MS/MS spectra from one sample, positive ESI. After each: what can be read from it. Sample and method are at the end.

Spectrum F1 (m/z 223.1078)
86.0965 60
120.0810 999 C8H10N+ phenylalanine immonium
121.0843 75
136.0761 144
165.0549 50 C9H9O3+ (C2H6N2 lost)
166.0864 448 C9H12NO2+ (C2H3NO lost)
167.0895 42
177.1025 140 C10H13N2O+ (CH2O2 lost)
Interpretation: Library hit: Glycyl-L-phenylalanine; C11H14N2O3; [M+H]+; NCC(=O)NC(Cc1ccccc1)C(=O)O. RT 1.3 min.

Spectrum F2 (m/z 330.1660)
60.0448 293 C2H6NO+
70.0654 50 C4H8N+
72.0810 52 C4H10N+
84.0445 182 C4H6NO+
86.0965 572 C5H12N+
88.0393 104 C3H6NO2+
106.0499 999 C3H8NO3+
129.0660 72 C5H9N2O2+
129.1024 53 C6H13N2O+
141.0662 48 C6H9N2O2+
197.1288 528 C10H17N2O2+
198.1325 56
225.1233 79 C11H17N2O3+
312.1552 82 C14H22N3O5+ (H2O lost)
Interpretation: The ion is C14H24N3O6+. Class: Carboxylic acids and derivatives. RT 1.4 min.
Candidates, with the chance of each: Glu-Leu-Ser, CC(C)CC(NC(=O)C(N)CCC(=O)O)C(=O)NC(CO)C(=O)O as [M+H-H2O]+: 12% | CC(C)CC(NC(=O)C1CCC(=O)N1)C(=O)NC(CO)C(=O)O as [M+H]+ (in silico): 7% | Glu-Ile-Ser, CCC(C)C(NC(=O)C(N)CCC(=O)O)C(=O)NC(CO)C(=O)O as [M+H-H2O]+: 4% | something else: 77%

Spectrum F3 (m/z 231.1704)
55.0547 53 C4H7+
72.0810 999 C4H10N+
73.0844 49
74.0603 176 C3H8NO+
84.0808 53 C5H10N+
86.0965 550 C5H12N+
120.0810 41 C8H10N+
129.1024 66 C6H13N2O+
132.1022 106 C6H14NO2+ (C5H9NO lost)
Interpretation: Likely formula C11H22N2O3 ([M+H]+, ion C11H23N2O3+). Class: Carboxylic acids and derivatives. RT 1.5 min.
Candidates for C11H22N2O3 [M+H]+, with the chance of each: Valylleucine, CC(C)CC(NC(=O)C(N)C(C)C)C(=O)O: 8% | ValylIsoleucine, CCC(C)C(NC(=O)C(N)C(C)C)C(=O)O: 5% | something else: 87%

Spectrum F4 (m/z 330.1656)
60.0448 209 C2H6NO+
70.0654 482 C4H8N+
72.0811 387 C4H10N+
74.0603 103 C3H8NO+
84.0445 148 C4H6NO+
84.0809 262 C5H10N+
86.0965 999 C5H12N+
88.0394 101 C3H6NO2+
102.0550 105 C4H8NO2+
106.0500 534 C3H8NO3+
110.0715 112 C5H8N3+
116.0707 152 C5H10NO2+
129.1024 239 C6H13N2O+
132.1021 76 C6H14NO2+
141.1029 84 C7H13N2O+
187.1443 107 C9H19N2O2+
197.1289 284 C10H17N2O2+
312.1557 141 C14H22N3O5+ (H2O lost)
Interpretation: The ion is C14H24N3O6+. RT 1.6 min.

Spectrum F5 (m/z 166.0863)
84.9598 795
102.9704 136
120.0810 999 C8H10N+ (CH2O2 lost)
120.9810 61
121.0843 80
166.0864 46 C9H12NO2+ (precursor)
Interpretation: The ion is C9H12NO2+. Possibly formed in the source. RT 1.8 min.

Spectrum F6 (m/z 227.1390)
70.0654 142 C4H8N+
72.0810 44 C4H10N+
84.0809 41 C5H10N+
86.0602 67 C4H8NO+
86.0965 999 C5H12N+
87.0999 59
114.0551 147 C5H8NO2+
116.0707 51 C5H10NO2+
129.1024 55 C6H13N2O+ (C5H6O2 lost)
149.1074 42 C9H13N2+ (C2H6O3 lost)
199.1449 52 C10H19N2O2+ (CO lost)
227.1390 647 C11H19N2O3+ (precursor)
Interpretation: Likely formula C11H18N2O3 ([M+H]+, ion C11H19N2O3+). Class: Carboxylic acids and derivatives. RT 1.8 min.
Candidates for C11H18N2O3 [M+H]+, with the chance of each: CCC(C)C1NC(=O)C2C(O)CCN2C1=O: 6% | CCC(C)C1NC(=O)C2CC(O)CN2C1=O: 5% | cyclo(L-Leu-L-4-Hyp), CC(C)CC1NC(=O)C2CC(O)CN2C1=O: 5% | CC(C)CC1NC(=O)C2C(O)CCN2C1=O: 4% | CCC(C)C1NC(=O)C2CCC(O)N2C1=O: 3% | something else: 77%

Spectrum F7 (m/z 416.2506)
70.0654 168 C4H8N+
72.0810 458 C4H10N+
84.0808 91 C5H10N+
86.0965 999 C5H12N+
129.1024 558 C6H13N2O+
143.1180 74 C7H15N2O+
157.0971 262 C7H13N2O2+
157.1335 256 C8H17N2O+
171.1128 80 C8H15N2O2+
175.1078 77 C7H15N2O3+
185.1287 266 C9H17N2O2+
199.1807 51 C11H23N2O+
229.1547 65 C11H21N2O3+
232.1290 71 C9H18N3O4+
242.1498 299 C11H20N3O3+
247.1290 75 C10H19N2O5+
313.2233 166 C15H29N4O3+
341.2185 52 C16H29N4O4+ (C2H5NO2 lost)
Interpretation: Likely formula C18H33N5O6 ([M+H]+, ion C18H34N5O6+). Class: Polypeptides. RT 1.8 min.
Candidates for C18H33N5O6 [M+H]+, with the chance of each: CCC(C)C(N)C(=O)NC(C)C(=O)NCC(=O)NC(C(=O)NCC(=O)O)C(C)C (in silico): 9% | CC(C)CC(N)C(=O)NC(C)C(=O)NCC(=O)NC(C(=O)NCC(=O)O)C(C)C (in silico): 3% | something else: 88%

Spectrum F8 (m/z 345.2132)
70.0654 238 C4H8N+
72.0810 612 C4H10N+
74.0603 96 C3H8NO+
84.0809 161 C5H10N+
86.0965 999 C5H12N+
102.0550 88 C4H8NO2+
110.0714 84 C5H8N3+
120.0657 263 C4H10NO3+
129.1025 200 C6H13N2O+
130.0655 83 C9H8N+
143.1181 116 C7H15N2O+
175.1080 111 C7H15N2O3+
197.1287 116 C10H17N2O2+
199.1810 119 C11H23N2O+
200.1398 82 C9H18N3O2+
201.1239 137 C9H17N2O3+
247.1290 224 C10H19N2O5+ (C5H10N2 lost)
284.1025 162
Interpretation: Likely formula C15H28N4O5 ([M+H]+, ion C15H29N4O5+). RT 1.8 min.

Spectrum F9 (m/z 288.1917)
70.0654 88 C4H8N+
72.0810 352 C4H10N+
84.0808 70 C5H10N+
86.0965 365 C5H12N+
129.1024 999 C6H13N2O+
130.1058 60
132.1021 158 C6H14NO2+
143.1181 137 C7H15N2O+
157.0972 178
Interpretation: Level 3: related to the [M+H]+ ion of ValylIsoleucine, CCC(C)C(NC(=O)C(N)C(C)C)C(=O)O, with +C2H3NO (+57.0215 Da). So [M+H]+ of C13H25N3O4. The link is tentative. RT 2.0 min.

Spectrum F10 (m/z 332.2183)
69.0702 77 C5H9+
70.0654 143 C4H8N+
72.0810 185 C4H10N+
74.0603 89 C3H8NO+
81.0336 76 C5H5O+
84.0808 310 C5H10N+
85.0285 175 C4H5O2+
86.0965 999 C5H12N+
87.0998 68
129.1024 289 C6H13N2O+
142.1228 67 C8H16NO+
157.1335 56 C8H17N2O+
173.1286 121 C8H17N2O2+
185.1650 58 C10H21N2O+
187.1444 136 C9H19N2O2+
195.1496 118 C11H19N2O+
215.1391 108 C10H19N2O3+
219.1340 97 C9H19N2O4+
Interpretation: Likely formula C15H29N3O5 ([M+H]+, ion C15H30N3O5+). RT 2.2 min.

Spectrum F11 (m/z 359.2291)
70.0654 92 C4H8N+
72.0810 97 C4H10N+
75.0555 45 C2H7N2O+
86.0965 999 C5H12N+
87.0998 50
129.1024 43 C6H13N2O+
132.1022 57 C6H14NO2+
143.1181 324 C7H15N2O+
171.1129 112 C8H15N2O2+
189.1236 308 C8H17N2O3+
201.1237 41 C9H17N2O3+
Interpretation: Likely formula C16H30N4O5 ([M+H]+, ion C16H31N4O5+). Class: Polypeptides. RT 2.4 min.

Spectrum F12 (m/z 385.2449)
70.0654 999 C4H8N+
71.0687 51
72.0810 379 C4H10N+
84.0444 46 C4H6NO+
84.0809 162 C5H10N+
86.0965 777 C5H12N+
110.0714 107 C5H8N3+
116.0707 81 C5H10NO2+
120.0810 304 C8H10N+
129.1024 259 C6H13N2O+
132.1023 64 C6H14NO2+
136.0760 112 C8H10NO+
143.1183 65 C7H15N2O+
155.0816 75 C7H11N2O2+
177.1025 105 C10H13N2O+
183.1496 54 C10H19N2O+
215.1390 186 C10H19N2O3+
229.1546 414 C11H21N2O3+
Interpretation: Likely formula C18H32N4O5 ([M+H]+, ion C18H33N4O5+). Class: Polypeptides. RT 2.4 min.

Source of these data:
Sample origin: Collinsella aerofaciens
Acquired on: Q Exactive
Preparation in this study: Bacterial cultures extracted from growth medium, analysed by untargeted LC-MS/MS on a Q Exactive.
Strain: G000169035 | Collinsella aerofaciens ATCC 25986
Time: 0 h
Material: bacterial culture
Treatment: no bile acids (control)
Project: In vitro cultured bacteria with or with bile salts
